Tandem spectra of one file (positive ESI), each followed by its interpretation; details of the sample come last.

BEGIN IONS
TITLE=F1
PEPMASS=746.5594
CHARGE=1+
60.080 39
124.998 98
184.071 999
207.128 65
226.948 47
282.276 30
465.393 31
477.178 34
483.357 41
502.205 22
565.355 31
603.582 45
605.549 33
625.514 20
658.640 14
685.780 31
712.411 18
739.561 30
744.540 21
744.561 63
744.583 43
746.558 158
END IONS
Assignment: Likely formula C41H80NO8P ([M+H]+, ion C41H81NO8P+). It comes off at 16.4 min. Energy setting: 20.
Peaks: 124.998 = C2H6O4P+ | 184.071 = C5H15NO4P+ | 483.357 = C28H52O4P+ | 746.558 = C41H81NO8P+ precursor

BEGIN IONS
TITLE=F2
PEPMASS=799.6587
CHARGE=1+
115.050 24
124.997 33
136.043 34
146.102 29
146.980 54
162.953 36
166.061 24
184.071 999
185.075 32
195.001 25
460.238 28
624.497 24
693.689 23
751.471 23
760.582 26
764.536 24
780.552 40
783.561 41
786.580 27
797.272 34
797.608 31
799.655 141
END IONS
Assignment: [M+H]+ of SM 41:2;O2, C46H91N2O6P. It comes off at 16.6 min. Energy setting: 20.
Peaks: 184.071 = C5H15NO4P+

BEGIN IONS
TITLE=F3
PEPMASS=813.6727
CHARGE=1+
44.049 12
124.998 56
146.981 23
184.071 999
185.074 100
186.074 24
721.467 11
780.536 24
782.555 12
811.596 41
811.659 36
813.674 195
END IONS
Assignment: [M+H]+ of SM 42:2;O2, C47H93N2O6P. It comes off at 16.9 min. Energy setting: 20.
Peaks: 184.071 = C5H15NO4P+ | 813.674 = C47H94N2O6P+ precursor

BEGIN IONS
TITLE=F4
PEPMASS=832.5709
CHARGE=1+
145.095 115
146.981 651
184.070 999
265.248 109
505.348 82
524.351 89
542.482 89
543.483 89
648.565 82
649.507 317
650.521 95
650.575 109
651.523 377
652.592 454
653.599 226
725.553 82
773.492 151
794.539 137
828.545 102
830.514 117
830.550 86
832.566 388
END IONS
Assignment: The ion is C46H84NNaO8P+. Likely class: Glycerophospholipids. This ion alone may not settle the call. It comes off at 16.9 min. Energy setting: 20.
Peaks: 146.981 = C2H5NaO4P+ | 265.248 = C16H34NaO+ | 725.553 = C44H79NaO4P+

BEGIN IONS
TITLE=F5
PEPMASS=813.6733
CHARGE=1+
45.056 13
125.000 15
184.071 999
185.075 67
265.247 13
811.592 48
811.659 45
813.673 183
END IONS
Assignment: [M+H]+ of SM 42:2;O2, C47H93N2O6P. It comes off at 16.7 min. Energy setting: 20.
Peaks: 184.071 = C5H15NO4P+ | 813.673 = C47H94N2O6P+ precursor

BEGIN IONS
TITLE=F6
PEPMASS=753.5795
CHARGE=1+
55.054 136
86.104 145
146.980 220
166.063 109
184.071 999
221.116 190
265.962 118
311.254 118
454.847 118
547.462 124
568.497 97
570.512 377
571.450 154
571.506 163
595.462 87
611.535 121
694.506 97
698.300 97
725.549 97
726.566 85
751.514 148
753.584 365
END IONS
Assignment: The ion is C41H83N2NaO6P+. Likely class: Sphingolipids. This ion alone may not settle the call. It comes off at 17.1 min. Energy setting: 20.
Peaks: 55.054 = C4H7+ | 694.506 = C38H74NNaO6P+ (loss of C3H9N) | 725.549 = C39H79N2NaO6P+ (loss of C2H4) | 726.566 = C40H82NNaO6P+ (loss of HCN) | 753.584 = C41H83N2NaO6P+ precursor

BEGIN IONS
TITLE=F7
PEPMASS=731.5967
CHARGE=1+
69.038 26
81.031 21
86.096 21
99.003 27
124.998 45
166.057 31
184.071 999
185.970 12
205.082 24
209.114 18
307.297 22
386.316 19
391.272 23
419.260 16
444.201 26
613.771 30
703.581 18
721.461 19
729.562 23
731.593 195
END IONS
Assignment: The ion is C41H84N2O6P+. It comes off at 16.2 min. Energy setting: 20.
Peaks: 184.071 = C5H15NO4P+

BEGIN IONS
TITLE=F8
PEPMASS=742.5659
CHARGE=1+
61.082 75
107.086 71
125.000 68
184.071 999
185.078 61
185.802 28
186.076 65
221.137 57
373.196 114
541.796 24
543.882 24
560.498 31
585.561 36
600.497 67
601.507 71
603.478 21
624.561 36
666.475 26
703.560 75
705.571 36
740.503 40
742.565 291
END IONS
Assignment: ether phosphatidylcholine; PC O-34:3; C42H80NO7P; [M+H]+. It comes off at 17.0 min. Energy setting: 20.
Peaks: 107.086 = C8H11+ | 125.000 = C2H6O4P+ | 184.071 = C5H15NO4P+ | 185.078 = C9H13O4+ | 703.560 = C40H80O7P+ (loss of C2HN) | 742.565 = C42H81NO7P+ precursor

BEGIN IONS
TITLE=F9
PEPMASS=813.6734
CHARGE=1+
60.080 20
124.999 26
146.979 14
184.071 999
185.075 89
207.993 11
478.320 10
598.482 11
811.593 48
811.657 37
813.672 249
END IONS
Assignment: [M+H]+ of SM 42:2;O2, C47H93N2O6P. It comes off at 16.9 min. Energy setting: 20.
Peaks: 184.071 = C5H15NO4P+ | 813.672 = C47H94N2O6P+ precursor

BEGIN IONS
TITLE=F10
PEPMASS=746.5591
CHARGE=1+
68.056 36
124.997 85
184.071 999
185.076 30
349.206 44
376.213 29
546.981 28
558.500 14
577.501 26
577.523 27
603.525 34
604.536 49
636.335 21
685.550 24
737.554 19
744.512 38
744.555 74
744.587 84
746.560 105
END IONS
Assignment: Likely formula C41H80NO8P ([M+H]+, ion C41H81NO8P+). It comes off at 16.6 min. Energy setting: 20.
Peaks: 184.071 = C5H15NO4P+ | 604.536 = C35H75NO4P+ | 746.560 = C41H81NO8P+ precursor

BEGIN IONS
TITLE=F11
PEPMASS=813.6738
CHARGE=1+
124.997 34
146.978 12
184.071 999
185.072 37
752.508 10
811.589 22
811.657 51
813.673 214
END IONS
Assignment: [M+H]+ of SM 42:2;O2, C47H93N2O6P. It comes off at 16.7 min. Energy setting: 20.
Peaks: 184.071 = C5H15NO4P+ | 813.673 = C47H94N2O6P+ precursor

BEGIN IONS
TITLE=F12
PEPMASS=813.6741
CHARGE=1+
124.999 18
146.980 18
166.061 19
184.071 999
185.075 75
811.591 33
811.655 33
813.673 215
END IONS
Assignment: [M+H]+ of SM 42:2;O2, C47H93N2O6P. It comes off at 16.5 min. Energy setting: 20.
Peaks: 184.071 = C5H15NO4P+ | 813.673 = C47H94N2O6P+ precursor

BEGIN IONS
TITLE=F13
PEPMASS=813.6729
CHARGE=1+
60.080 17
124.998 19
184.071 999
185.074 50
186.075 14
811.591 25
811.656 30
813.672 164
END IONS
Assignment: [M+H]+ of SM 42:2;O2, C47H93N2O6P. It comes off at 16.2 min. Energy setting: 20.
Peaks: 184.071 = C5H15NO4P+ | 813.672 = C47H94N2O6P+ precursor

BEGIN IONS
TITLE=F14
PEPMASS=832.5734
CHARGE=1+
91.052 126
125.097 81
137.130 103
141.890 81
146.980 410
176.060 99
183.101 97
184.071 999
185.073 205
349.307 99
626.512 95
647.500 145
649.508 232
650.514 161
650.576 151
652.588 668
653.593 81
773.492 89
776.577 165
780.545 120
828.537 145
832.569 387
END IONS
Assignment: The ion is C46H84NNaO8P+. This ion alone may not settle the call. It comes off at 16.4 min. Energy setting: 20.
Peaks: 125.097 = C8H13O+ | 146.980 = C2H5NaO4P+ | 183.101 = C10H15O3+ | 832.569 = C46H84NNaO8P+ precursor

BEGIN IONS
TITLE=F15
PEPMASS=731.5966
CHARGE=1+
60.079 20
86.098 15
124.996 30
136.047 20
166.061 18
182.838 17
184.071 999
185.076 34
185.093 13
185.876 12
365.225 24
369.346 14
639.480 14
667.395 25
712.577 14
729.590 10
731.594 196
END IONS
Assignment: The ion is C41H84N2O6P+. It comes off at 16.9 min. Energy setting: 20.
Peaks: 184.071 = C5H15NO4P+ | 731.594 = C41H84N2O6P+ precursor

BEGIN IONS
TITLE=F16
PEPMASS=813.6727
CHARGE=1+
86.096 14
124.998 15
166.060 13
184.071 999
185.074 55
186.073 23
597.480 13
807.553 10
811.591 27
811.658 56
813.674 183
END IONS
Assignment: [M+H]+ of SM 42:2;O2, C47H93N2O6P. It comes off at 16.5 min. Energy setting: 20.
Peaks: 184.071 = C5H15NO4P+ | 813.674 = C47H94N2O6P+ precursor

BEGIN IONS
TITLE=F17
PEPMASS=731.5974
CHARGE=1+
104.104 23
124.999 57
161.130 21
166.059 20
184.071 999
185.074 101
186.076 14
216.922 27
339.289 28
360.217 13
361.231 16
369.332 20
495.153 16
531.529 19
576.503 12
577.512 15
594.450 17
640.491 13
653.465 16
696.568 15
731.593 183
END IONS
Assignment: Level 3: SM 36:1;O2 | C41H83N2O6P | [M+H]+. Sum composition; the individual chains are not resolved. It comes off at 16.7 min. Energy setting: 20.
Peaks: 184.071 = C5H15NO4P+

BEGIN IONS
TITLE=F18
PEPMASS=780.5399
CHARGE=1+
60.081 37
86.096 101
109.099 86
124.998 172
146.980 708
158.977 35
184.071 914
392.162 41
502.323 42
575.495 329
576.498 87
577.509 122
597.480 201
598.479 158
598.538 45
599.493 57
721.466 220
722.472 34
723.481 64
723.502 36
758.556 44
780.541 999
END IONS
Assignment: The ion is C42H80NNaO8P+. It comes off at 16.5 min. Energy setting: 20.
Peaks: 60.081 = C3H10N+ | 86.096 = C5H12N+ | 146.980 = C2H5NaO4P+ | 780.541 = C42H80NNaO8P+ precursor

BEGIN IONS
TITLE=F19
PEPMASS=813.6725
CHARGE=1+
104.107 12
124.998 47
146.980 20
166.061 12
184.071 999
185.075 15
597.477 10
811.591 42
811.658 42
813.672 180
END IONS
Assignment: [M+H]+ of SM 42:2;O2, C47H93N2O6P. It comes off at 16.9 min. Energy setting: 20.
Peaks: 184.071 = C5H15NO4P+ | 813.672 = C47H94N2O6P+ precursor

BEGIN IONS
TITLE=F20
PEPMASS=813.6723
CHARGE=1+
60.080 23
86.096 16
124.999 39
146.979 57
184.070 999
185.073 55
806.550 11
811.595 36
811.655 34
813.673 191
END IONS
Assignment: [M+H]+ of SM 42:2;O2, C47H93N2O6P. It comes off at 16.7 min. Energy setting: 20.
Peaks: 184.070 = C5H15NO4P+ | 813.673 = C47H94N2O6P+ precursor

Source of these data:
Species: Homo sapiens
MS platform: Bruker TIMS tof MS
Material: urine
Extract: FASP filtrate
This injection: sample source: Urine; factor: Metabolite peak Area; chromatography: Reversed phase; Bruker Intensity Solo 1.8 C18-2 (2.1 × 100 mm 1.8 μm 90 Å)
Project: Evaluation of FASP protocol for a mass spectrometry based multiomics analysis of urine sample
